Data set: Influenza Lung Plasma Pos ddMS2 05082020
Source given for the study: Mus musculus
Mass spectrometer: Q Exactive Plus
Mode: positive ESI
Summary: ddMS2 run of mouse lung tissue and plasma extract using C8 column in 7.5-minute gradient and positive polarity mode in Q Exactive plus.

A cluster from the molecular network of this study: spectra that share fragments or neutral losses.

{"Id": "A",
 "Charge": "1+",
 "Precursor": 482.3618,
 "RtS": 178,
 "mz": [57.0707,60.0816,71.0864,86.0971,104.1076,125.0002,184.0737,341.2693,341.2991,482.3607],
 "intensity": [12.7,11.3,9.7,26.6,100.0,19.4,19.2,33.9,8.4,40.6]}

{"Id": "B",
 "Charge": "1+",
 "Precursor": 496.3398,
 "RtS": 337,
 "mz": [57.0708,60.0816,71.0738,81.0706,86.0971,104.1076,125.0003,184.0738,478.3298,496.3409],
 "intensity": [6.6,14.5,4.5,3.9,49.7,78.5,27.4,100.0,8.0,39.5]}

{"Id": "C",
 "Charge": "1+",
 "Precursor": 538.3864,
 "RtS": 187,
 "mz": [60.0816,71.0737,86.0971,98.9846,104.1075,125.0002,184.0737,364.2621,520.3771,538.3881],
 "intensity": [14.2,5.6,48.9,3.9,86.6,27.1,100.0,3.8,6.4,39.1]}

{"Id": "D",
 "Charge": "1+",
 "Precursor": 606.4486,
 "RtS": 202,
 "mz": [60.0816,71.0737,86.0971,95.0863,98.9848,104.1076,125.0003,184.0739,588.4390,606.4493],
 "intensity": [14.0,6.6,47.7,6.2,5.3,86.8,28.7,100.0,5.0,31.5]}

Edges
D - C: 68.0622 (+C5H8)
C - A: 56.0246 (+C3H4O)
D - B: 110.1088 (+C8H14)

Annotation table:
C: Assigned ions: 520.3771 C27H55NO6P+, 184.0737 C5H15NO4P+, 125.0002 C2H6O4P+, 104.1075 C5H14NO+, 86.0971 C5H12N+, 60.0816 C3H10N+. [M+H]+ of LPC 19:0, C27H56NO7P (rule-based lipid annotation). The spectrum gives chain length, not branching or attachment site.
D: Fragments are those of a lysophosphatidylcholine. Mass fits LPC 24:1, C32H64NO7P, as [M+H]+.
A: Level 3: C24H52NO6P | [M+H]+ | LPC O-16:0 or isomer.
B: Lipid: LPC 16:0 (C24H50NO7P, [M+H]+).
